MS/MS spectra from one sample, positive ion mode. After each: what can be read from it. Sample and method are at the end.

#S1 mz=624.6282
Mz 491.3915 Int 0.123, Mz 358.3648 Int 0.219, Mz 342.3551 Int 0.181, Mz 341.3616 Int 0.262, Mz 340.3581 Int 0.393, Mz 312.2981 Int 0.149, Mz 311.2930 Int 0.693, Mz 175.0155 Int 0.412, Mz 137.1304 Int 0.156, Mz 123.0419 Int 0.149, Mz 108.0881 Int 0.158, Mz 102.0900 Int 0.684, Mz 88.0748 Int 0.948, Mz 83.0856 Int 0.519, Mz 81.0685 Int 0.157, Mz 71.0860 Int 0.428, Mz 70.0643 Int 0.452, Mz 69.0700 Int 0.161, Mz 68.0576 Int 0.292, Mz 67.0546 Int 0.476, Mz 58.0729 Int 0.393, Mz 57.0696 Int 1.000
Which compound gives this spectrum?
The ion is C40H82NO3+. Observed at 21.0 min.
Candidates for C40H81NO3 [M+H]+, with the chance of each: 2-[2-hydroxyethyl(octadecyl)amino]ethyl octadecanoate, CCCCCCCCCCCCCCCCCCN(CCO)CCOC(=O)CCCCCCCCCCCCCCCCC (0.48) | other (0.52)
Fragment ions: 340.3581 C22H46NO+ | 311.2930 C20H39O2+ | 88.0748 C4H10NO+ | 83.0856 C6H11+ | 71.0860 C5H11+ | 70.0643 C4H8N+ | 69.0700 C5H9+ | 67.0546 C5H7+ | 57.0696 C4H9+

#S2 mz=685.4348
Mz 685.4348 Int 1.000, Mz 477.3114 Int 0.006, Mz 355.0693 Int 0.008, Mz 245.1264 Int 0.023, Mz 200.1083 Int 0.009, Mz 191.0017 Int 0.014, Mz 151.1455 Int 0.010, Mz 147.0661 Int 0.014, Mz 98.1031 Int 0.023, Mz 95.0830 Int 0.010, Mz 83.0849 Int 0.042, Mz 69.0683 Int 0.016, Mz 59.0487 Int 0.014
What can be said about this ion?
Likely formula C42H63O4P ([M+Na]+, ion C42H63NaO4P+). Another ion of the same compound would help confirm this. Observed at 22.0 min.
Fragment ions: 685.4348 precursor | 245.1264 C10H23NaO3P+ | 83.0849 C6H11+ | 59.0487 C3H7O+

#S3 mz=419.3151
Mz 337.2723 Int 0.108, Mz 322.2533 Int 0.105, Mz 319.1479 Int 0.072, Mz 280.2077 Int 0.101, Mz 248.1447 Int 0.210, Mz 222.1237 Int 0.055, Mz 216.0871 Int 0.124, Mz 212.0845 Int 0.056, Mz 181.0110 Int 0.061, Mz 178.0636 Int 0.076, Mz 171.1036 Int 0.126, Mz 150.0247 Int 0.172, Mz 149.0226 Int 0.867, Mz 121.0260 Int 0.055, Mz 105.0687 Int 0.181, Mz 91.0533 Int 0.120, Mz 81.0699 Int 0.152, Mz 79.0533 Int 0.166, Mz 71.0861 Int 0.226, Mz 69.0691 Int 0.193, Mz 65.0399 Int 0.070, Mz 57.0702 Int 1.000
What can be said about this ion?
Likely formula C26H42O4 ([M+H]+, ion C26H43O4+). Class: Benzene and substituted derivatives. Observed at 22.0 min.
Candidates for C26H42O4 [M+H]+, with the chance of each: Diisononyl phthalate, CC(C)CCCCCCOC(=O)c1ccccc1C(=O)OCCCCCCC(C)C (0.19) | bis(2,6-dimethylheptan-2-yl) benzene-1,2-dicarboxylate, CC(C)CCCC(C)(C)OC(=O)c1ccccc1C(=O)OC(C)(C)CCCC(C)C (0.05) | Bis(3,5,5-trimethylhexyl) phthalate, CC(CCOC(=O)c1ccccc1C(=O)OCCC(C)CC(C)(C)C)CC(C)(C)C (0.04) | Octyl decyl phthalate, CCCCCCCCCCOC(=O)c1ccccc1C(=O)OCCCCCCCC (0.03) | other (0.69)
Fragment ions: 337.2723 C21H37O3+ loss of C5H6O | 149.0226 C8H5O3+ | 91.0533 C7H7+ | 81.0699 C6H9+ | 79.0533 C6H7+ | 71.0861 C5H11+ | 69.0691 C5H9+ | 57.0702 C4H9+

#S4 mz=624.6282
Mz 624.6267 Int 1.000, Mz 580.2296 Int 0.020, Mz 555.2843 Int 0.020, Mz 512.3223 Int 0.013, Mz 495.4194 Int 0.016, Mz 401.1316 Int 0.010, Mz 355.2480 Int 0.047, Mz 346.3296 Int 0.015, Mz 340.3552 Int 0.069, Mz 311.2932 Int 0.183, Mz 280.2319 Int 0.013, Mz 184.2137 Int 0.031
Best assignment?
The ion is C40H82NO3+. Observed at 21.0 min.
Candidates for C40H81NO3 [M+H]+, with the chance of each: 2-[2-hydroxyethyl(octadecyl)amino]ethyl octadecanoate, CCCCCCCCCCCCCCCCCCN(CCO)CCOC(=O)CCCCCCCCCCCCCCCCC (0.22) | other (0.78)
Fragment ions: 624.6267 precursor | 346.3296 C20H44NO3+ | 340.3552 C22H46NO+ | 311.2932 C20H39O2+

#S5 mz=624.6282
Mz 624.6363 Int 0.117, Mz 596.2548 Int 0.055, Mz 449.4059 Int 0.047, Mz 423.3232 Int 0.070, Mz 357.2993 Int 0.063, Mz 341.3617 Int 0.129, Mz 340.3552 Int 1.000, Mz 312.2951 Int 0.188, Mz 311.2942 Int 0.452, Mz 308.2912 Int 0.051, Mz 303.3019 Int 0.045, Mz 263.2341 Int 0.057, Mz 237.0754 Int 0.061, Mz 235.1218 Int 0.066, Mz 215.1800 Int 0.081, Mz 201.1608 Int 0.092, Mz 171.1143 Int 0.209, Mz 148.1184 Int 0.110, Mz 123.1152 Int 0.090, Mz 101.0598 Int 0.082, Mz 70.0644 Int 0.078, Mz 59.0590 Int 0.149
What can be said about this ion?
The ion is C40H82NO3+. Class: Fatty Acyls. Observed at 21.5 min.
Fragment ions: 340.3552 C22H46NO+ | 311.2942 C20H39O2+ | 215.1800 C16H23+ | 101.0598 C5H9O2+ | 70.0644 C4H8N+

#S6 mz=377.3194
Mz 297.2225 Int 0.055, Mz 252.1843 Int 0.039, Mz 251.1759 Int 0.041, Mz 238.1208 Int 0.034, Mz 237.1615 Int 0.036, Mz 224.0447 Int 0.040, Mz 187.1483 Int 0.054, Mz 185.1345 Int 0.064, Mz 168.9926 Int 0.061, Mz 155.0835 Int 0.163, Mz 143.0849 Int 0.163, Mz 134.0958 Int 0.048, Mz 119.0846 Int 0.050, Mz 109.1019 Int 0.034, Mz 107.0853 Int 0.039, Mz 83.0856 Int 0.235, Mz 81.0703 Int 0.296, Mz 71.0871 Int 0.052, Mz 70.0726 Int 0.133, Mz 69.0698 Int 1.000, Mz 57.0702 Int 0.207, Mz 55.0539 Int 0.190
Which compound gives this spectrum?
The ion is C28H41+. Observed at 21.0 min.
Fragment ions: 187.1483 C14H19+ loss of C14H22 | 143.0849 C11H11+ | 119.0846 C9H11+ | 83.0856 C6H11+ | 81.0703 C6H9+ | 69.0698 C5H9+ | 57.0702 C4H9+ | 55.0539 C4H7+

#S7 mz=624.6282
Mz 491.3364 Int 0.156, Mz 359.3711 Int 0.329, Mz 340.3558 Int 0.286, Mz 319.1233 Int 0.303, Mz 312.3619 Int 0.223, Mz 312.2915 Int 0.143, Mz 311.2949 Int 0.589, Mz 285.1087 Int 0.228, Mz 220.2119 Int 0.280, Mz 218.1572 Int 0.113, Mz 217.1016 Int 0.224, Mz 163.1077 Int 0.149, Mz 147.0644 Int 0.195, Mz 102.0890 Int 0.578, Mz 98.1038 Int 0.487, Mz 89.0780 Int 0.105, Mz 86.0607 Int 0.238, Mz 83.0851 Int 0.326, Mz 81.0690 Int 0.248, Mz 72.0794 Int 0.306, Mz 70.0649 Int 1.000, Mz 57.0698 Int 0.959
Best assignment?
The ion is C40H82NO3+. Observed at 21.7 min.
Fragment ions: 340.3558 C22H46NO+ | 312.3619 C21H46N+ | 311.2949 C20H39O2+ | 83.0851 C6H11+ | 81.0690 C6H9+ | 57.0698 C4H9+

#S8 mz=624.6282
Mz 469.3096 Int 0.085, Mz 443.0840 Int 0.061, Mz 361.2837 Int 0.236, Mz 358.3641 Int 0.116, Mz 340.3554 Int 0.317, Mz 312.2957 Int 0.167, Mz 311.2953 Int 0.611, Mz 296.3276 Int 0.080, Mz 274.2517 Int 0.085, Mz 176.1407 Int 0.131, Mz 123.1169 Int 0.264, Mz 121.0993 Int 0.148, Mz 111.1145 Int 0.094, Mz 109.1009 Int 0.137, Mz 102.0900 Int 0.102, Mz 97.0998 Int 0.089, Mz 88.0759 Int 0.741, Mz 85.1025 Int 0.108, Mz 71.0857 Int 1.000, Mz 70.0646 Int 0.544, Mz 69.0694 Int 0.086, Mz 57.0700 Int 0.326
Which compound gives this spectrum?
The ion is C40H82NO3+. Observed at 21.3 min.
Candidates for C40H81NO3 [M+H]+, with the chance of each: 2-[2-hydroxyethyl(octadecyl)amino]ethyl octadecanoate, CCCCCCCCCCCCCCCCCCN(CCO)CCOC(=O)CCCCCCCCCCCCCCCCC (0.48) | other (0.52)
Fragment ions: 340.3554 C22H46NO+ | 311.2953 C20H39O2+ | 274.2517 C19H32N+ | 123.1169 C9H15+ | 109.1009 C8H13+ | 88.0759 C4H10NO+ | 71.0857 C5H11+ | 70.0646 C4H8N+ | 69.0694 C5H9+ | 57.0700 C4H9+

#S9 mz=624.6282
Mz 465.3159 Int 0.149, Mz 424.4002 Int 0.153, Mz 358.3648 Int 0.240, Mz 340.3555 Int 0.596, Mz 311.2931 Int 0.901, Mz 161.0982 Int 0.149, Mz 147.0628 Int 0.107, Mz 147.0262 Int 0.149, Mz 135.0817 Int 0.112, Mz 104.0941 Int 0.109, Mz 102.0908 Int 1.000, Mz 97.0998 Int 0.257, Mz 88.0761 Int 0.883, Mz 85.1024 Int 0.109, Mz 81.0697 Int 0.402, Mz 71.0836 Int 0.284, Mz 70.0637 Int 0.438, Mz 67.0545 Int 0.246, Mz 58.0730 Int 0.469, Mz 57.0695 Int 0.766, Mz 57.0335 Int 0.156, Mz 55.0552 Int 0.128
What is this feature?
The ion is C40H82NO3+. Observed at 20.8 min.
Candidates for C40H81NO3 [M+H]+, with the chance of each: 2-[2-hydroxyethyl(octadecyl)amino]ethyl octadecanoate, CCCCCCCCCCCCCCCCCCN(CCO)CCOC(=O)CCCCCCCCCCCCCCCCC (0.48) | other (0.52)
Fragment ions: 340.3555 C22H46NO+ | 311.2931 C20H39O2+ | 102.0908 C5H12NO+ | 88.0761 C4H10NO+ | 81.0697 C6H9+ | 67.0545 C5H7+ | 57.0695 C4H9+ | 57.0335 C3H5O+

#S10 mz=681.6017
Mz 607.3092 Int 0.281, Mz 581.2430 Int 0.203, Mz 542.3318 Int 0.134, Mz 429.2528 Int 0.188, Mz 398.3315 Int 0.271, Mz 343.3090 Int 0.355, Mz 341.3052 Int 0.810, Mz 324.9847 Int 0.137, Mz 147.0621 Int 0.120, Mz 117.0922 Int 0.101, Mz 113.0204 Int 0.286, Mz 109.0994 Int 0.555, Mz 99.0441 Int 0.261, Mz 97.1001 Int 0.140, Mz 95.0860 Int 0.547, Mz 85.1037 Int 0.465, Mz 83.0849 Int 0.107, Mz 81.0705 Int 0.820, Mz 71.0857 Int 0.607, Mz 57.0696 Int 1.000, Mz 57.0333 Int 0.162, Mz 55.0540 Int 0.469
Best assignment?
The ion is C42H81O6+. Observed at 21.6 min.
Fragment ions: 341.3052 C21H41O3+ | 99.0441 C5H7O2+ | 97.1001 C7H13+ | 95.0860 C7H11+ | 83.0849 C6H11+ | 81.0705 C6H9+ | 71.0857 C5H11+ | 57.0696 C4H9+ | 57.0333 C3H5O+ | 55.0540 C4H7+

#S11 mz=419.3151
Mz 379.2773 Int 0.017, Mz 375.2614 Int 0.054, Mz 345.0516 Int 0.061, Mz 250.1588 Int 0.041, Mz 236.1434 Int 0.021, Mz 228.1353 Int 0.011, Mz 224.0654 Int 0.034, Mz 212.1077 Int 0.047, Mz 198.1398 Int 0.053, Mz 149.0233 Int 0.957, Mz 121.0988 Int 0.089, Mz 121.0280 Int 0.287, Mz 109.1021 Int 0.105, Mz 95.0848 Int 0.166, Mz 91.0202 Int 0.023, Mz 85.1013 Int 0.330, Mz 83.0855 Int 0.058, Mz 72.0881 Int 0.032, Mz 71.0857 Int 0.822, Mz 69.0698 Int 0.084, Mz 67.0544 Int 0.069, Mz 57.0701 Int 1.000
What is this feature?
[M+H]+ of Diisononyl phthalate (C26H42O4); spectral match. C(CCCCC(C)C)COC(=O)c1ccccc1C(=O)OCCCCCCC(C)C Alternative with the same formula: Maxacalcitol (C=C1C(=CC=C2CCCC3(C)C2CCC3C(C)OCCC(C)(C)O)CC(O)CC1O). Observed at 21.1 min.
Fragment ions: 149.0233 C8H5O3+ | 121.0280 C7H5O2+ | 85.1013 C6H13+ | 71.0857 C5H11+ | 57.0701 C4H9+

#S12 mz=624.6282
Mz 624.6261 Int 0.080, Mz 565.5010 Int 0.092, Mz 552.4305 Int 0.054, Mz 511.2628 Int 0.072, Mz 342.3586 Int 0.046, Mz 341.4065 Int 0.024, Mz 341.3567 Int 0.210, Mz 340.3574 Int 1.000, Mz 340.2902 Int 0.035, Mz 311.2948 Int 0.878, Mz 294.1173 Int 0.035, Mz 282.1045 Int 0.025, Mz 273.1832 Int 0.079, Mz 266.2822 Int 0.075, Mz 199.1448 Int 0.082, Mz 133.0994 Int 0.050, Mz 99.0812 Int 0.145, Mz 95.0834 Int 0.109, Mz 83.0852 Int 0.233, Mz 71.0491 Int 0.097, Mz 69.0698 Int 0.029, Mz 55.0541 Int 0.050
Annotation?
The ion is C40H82NO3+. Class: Fatty Acyls. Observed at 21.3 min.
Fragment ions: 624.6261 precursor | 340.3574 C22H46NO+ | 311.2948 C20H39O2+ | 266.2822 C18H36N+ | 99.0812 C6H11O+ | 83.0852 C6H11+ | 71.0491 C4H7O+ | 55.0541 C4H7+

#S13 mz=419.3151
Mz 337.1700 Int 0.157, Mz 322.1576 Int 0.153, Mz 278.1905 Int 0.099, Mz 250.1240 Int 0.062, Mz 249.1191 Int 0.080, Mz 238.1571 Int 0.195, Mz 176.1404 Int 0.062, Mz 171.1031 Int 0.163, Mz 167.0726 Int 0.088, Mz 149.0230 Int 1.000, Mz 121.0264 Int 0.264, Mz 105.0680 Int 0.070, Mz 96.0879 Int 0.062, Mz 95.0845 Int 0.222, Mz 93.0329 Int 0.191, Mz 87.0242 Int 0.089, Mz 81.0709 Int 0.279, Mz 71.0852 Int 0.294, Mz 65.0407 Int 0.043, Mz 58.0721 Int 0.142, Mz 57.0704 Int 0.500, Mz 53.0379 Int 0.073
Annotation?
Likely formula C26H42O4 ([M+H]+, ion C26H43O4+). Observed at 21.5 min.
Candidates for C26H42O4 [M+H]+, with the chance of each: Diisononyl phthalate, CC(C)CCCCCCOC(=O)c1ccccc1C(=O)OCCCCCCC(C)C (0.06) | CC(C)CCCCCCCCOC(=O)c1ccccc1C(=O)OCCCCC(C)C (0.05) | other (0.89)
Fragment ions: 238.1571 C14H22O3+• | 149.0230 C8H5O3+ | 95.0845 C7H11+ | 93.0329 C6H5O+ | 71.0852 C5H11+ | 57.0704 C4H9+ | 53.0379 C4H5+

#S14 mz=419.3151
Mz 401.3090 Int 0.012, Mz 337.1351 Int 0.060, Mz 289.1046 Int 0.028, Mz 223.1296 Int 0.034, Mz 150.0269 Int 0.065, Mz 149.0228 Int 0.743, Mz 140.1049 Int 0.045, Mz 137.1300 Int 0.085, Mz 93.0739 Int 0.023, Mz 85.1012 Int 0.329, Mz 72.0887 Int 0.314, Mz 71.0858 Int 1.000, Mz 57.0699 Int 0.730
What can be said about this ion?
Formula C26H42O4 ([M+H]+), rings plus double bonds: 6. No structure assigned. Observed at 21.8 min.
Fragment ions: 149.0228 C8H5O3+ | 85.1012 C6H13+ | 71.0858 C5H11+ | 57.0699 C4H9+

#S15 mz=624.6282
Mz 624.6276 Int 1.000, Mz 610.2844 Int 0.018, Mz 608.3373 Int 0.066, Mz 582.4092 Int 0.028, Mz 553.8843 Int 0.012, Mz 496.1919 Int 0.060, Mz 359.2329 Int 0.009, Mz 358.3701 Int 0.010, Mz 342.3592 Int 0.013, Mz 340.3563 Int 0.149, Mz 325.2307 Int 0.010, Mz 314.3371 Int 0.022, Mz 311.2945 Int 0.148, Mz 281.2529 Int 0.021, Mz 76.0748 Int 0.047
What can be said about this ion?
The ion is C40H82NO3+. Observed at 20.8 min.
Candidates for C40H81NO3 [M+H]+, with the chance of each: 2-[2-hydroxyethyl(octadecyl)amino]ethyl octadecanoate, CCCCCCCCCCCCCCCCCCN(CCO)CCOC(=O)CCCCCCCCCCCCCCCCC (0.17) | other (0.83)
Fragment ions: 624.6276 precursor | 340.3563 C22H46NO+ | 311.2945 C20H39O2+ | 76.0748 C3H10NO+

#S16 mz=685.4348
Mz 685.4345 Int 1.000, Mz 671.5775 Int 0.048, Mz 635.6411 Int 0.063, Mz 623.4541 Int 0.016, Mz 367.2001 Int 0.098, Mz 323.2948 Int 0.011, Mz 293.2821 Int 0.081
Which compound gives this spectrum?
Likely formula C42H63O4P ([M+Na]+, ion C42H63NaO4P+). Another ion of the same compound would help confirm this. Observed at 22.0 min.
Fragment ions: 685.4345 precursor | 367.2001 C18H33NaO4P+

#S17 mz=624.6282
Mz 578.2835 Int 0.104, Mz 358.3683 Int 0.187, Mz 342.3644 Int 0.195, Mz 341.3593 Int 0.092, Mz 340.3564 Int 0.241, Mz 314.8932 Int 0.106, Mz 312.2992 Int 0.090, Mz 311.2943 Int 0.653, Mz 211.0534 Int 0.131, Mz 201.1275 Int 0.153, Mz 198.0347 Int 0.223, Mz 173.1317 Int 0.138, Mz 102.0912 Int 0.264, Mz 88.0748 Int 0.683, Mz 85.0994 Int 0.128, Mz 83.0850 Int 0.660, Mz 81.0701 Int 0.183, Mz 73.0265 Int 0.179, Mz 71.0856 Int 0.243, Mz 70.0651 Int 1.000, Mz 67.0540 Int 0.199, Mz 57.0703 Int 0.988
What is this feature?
The ion is C40H82NO3+. Observed at 21.5 min.
Candidates for C40H81NO3 [M+H]+, with the chance of each: 2-[2-hydroxyethyl(octadecyl)amino]ethyl octadecanoate, CCCCCCCCCCCCCCCCCCN(CCO)CCOC(=O)CCCCCCCCCCCCCCCCC (0.48) | other (0.52)
Fragment ions: 358.3683 C22H48NO2+ | 340.3564 C22H46NO+ | 311.2943 C20H39O2+ | 173.1317 C13H17+ | 102.0912 C5H12NO+ | 88.0748 C4H10NO+ | 83.0850 C6H11+ | 81.0701 C6H9+ | 71.0856 C5H11+ | 70.0651 C4H8N+ | 67.0540 C5H7+ | 57.0703 C4H9+

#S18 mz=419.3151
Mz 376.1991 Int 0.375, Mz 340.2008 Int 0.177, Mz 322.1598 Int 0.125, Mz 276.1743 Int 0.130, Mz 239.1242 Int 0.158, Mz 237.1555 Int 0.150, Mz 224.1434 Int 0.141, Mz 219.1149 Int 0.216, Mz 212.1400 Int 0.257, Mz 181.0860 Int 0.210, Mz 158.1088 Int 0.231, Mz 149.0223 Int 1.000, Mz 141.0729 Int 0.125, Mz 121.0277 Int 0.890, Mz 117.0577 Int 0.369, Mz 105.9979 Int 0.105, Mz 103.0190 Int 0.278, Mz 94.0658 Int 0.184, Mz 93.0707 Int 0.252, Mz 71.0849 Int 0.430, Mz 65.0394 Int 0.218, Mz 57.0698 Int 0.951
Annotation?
Likely formula C26H42O4 ([M+H]+, ion C26H43O4+). Observed at 21.5 min.
Fragment ions: 181.0860 C10H13O3+ | 158.1088 C12H14+• | 149.0223 C8H5O3+ | 121.0277 C7H5O2+ | 93.0707 C7H9+ | 71.0849 C5H11+ | 65.0394 C5H5+ | 57.0698 C4H9+

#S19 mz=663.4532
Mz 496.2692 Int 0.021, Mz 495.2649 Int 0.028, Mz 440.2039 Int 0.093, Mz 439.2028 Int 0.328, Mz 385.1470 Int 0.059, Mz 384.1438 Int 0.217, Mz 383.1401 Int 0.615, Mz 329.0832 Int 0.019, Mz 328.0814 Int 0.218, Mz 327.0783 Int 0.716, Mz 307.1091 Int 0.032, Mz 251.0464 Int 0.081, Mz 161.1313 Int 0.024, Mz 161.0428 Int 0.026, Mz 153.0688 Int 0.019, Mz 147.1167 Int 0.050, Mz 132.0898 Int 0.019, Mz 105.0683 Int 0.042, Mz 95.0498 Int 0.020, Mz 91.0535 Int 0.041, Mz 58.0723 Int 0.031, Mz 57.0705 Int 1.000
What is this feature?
Likely formula C42H63O4P ([M+H]+, ion C42H64O4P+). Observed at 22.0 min.
Candidates for C42H63O4P [M+H]+, with the chance of each: Tris(2,4-di-tert-butylphenyl)phosphate, CC(C)(C)c1ccc(OP(=O)(Oc2ccc(C(C)(C)C)cc2C(C)(C)C)Oc2ccc(C(C)(C)C)cc2C(C)(C)C)c(C(C)(C)C)c1 (0.46) | tris[2-(2,4,4-trimethylpentan-2-yl)phenyl] phosphate, CC(C)(C)CC(C)(C)c1ccccc1OP(=O)(Oc1ccccc1C(C)(C)CC(C)(C)C)Oc1ccccc1C(C)(C)CC(C)(C)C (0.05) | other (0.49)
Fragment ions: 439.2028 C26H32O4P+ | 383.1401 C22H24O4P+ | 251.0464 C12H12O4P+ | 147.1167 C11H15+ | 91.0535 C7H7+ | 57.0705 C4H9+

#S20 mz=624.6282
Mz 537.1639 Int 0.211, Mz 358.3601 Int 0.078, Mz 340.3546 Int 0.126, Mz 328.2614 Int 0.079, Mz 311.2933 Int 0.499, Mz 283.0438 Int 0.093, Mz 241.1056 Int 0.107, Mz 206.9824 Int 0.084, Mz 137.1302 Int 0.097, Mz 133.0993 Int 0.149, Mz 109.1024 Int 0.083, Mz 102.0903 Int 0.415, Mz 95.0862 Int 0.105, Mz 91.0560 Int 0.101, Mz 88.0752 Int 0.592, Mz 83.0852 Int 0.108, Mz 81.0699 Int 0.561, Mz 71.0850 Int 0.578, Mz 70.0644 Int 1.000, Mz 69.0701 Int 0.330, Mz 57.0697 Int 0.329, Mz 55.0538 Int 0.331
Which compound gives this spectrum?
The ion is C40H82NO3+. Observed at 21.4 min.
Candidates for C40H81NO3 [M+H]+, with the chance of each: 2-[2-hydroxyethyl(octadecyl)amino]ethyl octadecanoate, CCCCCCCCCCCCCCCCCCN(CCO)CCOC(=O)CCCCCCCCCCCCCCCCC (0.48) | other (0.52)
Fragment ions: 311.2933 C20H39O2+ | 102.0903 C5H12NO+ | 95.0862 C7H11+ | 88.0752 C4H10NO+ | 83.0852 C6H11+ | 81.0699 C6H9+ | 71.0850 C5H11+ | 70.0644 C4H8N+ | 69.0701 C5H9+ | 57.0697 C4H9+ | 55.0538 C4H7+

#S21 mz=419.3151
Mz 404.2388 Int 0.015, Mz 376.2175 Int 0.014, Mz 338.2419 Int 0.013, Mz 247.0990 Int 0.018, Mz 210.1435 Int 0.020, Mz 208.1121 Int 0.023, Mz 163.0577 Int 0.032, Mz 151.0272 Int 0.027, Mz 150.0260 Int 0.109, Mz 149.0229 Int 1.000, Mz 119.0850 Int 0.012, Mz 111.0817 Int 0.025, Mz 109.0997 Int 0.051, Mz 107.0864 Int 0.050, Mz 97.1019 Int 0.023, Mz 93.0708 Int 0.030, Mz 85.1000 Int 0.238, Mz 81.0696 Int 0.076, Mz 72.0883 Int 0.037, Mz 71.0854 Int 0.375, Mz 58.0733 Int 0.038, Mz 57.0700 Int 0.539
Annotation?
[M+H]+ of Diisononyl phthalate (C26H42O4); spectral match. CC(C)CCCCCCOC(=O)c1ccccc1C(=O)OCCCCCCC(C)C Alternative with the same formula: Maxacalcitol (C=C1C(=CC=C2CCCC3(C)C2CCC3C(C)OCCC(C)(C)O)CC(O)CC1O). Observed at 21.0 min.
Fragment ions: 149.0229 C8H5O3+ | 85.1000 C6H13+ | 71.0854 C5H11+ | 57.0700 C4H9+

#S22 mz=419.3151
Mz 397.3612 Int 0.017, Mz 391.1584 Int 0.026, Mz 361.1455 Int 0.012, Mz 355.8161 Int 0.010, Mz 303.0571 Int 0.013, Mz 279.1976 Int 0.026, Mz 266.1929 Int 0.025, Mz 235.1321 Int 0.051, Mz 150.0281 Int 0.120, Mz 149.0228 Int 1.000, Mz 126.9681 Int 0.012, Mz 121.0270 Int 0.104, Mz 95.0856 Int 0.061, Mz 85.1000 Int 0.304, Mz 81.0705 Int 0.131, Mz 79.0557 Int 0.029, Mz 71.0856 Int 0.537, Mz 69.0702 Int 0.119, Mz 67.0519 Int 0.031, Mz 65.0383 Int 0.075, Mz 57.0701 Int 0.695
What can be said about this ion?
Diisononyl phthalate, C26H42O4, [M+H]+, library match (level 2). SMILES CC(C)CCCCCCOC(=O)c1ccccc1C(=O)OCCCCCCC(C)C Ambiguous: Maxacalcitol (C=C1C(=CC=C2CCCC3(C)C2CCC3C(C)OCCC(C)(C)O)CC(O)CC1O) fits too. Observed at 21.1 min.
Fragment ions: 149.0228 C8H5O3+ | 85.1000 C6H13+ | 71.0856 C5H11+ | 57.0701 C4H9+

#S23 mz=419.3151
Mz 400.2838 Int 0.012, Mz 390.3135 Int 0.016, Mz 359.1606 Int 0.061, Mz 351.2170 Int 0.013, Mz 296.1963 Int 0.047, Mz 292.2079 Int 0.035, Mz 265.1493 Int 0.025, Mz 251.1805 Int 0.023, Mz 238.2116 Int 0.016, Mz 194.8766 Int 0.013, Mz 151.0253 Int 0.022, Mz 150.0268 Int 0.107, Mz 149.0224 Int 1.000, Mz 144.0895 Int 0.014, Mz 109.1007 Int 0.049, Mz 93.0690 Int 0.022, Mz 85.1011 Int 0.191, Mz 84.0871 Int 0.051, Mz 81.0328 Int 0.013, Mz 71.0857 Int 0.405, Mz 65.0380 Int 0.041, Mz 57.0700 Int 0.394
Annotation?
Putatively Diisononyl phthalate (C26H42O4, [M+H]+): CC(C)CCCCCCOC(=O)c1ccccc1C(=O)OCCCCCCC(C)C Regioisomers cannot be ruled out by MS2. Observed at 21.2 min.
Fragment ions: 149.0224 C8H5O3+ | 85.1011 C6H13+ | 71.0857 C5H11+ | 65.0380 C5H5+ | 57.0700 C4H9+

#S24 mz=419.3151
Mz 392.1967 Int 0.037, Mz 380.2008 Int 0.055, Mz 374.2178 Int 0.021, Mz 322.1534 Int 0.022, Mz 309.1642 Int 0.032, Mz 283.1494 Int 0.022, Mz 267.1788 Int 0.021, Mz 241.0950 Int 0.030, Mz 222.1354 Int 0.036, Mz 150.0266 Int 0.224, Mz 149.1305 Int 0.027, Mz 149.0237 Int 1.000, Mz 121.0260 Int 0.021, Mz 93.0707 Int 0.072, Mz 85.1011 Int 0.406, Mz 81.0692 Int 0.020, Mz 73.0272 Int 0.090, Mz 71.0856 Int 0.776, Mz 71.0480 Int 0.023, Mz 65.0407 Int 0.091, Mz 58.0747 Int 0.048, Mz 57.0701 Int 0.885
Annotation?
Putatively Diisononyl phthalate (C26H42O4, [M+H]+): CC(C)CCCCCCOC(=O)c1ccccc1C(=O)OCCCCCCC(C)C Regioisomers cannot be ruled out by MS2. Observed at 20.8 min.
Fragment ions: 149.0237 C8H5O3+ | 85.1011 C6H13+ | 71.0856 C5H11+ | 57.0701 C4H9+

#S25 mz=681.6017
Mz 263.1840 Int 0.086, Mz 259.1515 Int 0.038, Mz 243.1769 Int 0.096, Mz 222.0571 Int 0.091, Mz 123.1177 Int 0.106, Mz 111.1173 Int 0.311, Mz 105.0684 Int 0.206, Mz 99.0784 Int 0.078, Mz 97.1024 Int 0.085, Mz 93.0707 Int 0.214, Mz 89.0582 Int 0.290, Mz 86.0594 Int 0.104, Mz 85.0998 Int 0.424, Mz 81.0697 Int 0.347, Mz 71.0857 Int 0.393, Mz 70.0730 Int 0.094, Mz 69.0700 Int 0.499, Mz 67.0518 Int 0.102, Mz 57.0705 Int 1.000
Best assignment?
The ion is C42H81O6+. Observed at 21.6 min.
Fragment ions: 263.1840 C13H27O5+ | 111.1173 C8H15+ | 93.0707 C7H9+ | 81.0697 C6H9+ | 71.0857 C5H11+ | 69.0700 C5H9+ | 57.0705 C4H9+

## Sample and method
Listed for the study as a whole: Tolypocladium inflatum, Tolypocladium geodes, Tolypocladium cylindrosporum, Tolypocladium tundrense
MS platform: 6545 Q-TOF LC/MS
Preparation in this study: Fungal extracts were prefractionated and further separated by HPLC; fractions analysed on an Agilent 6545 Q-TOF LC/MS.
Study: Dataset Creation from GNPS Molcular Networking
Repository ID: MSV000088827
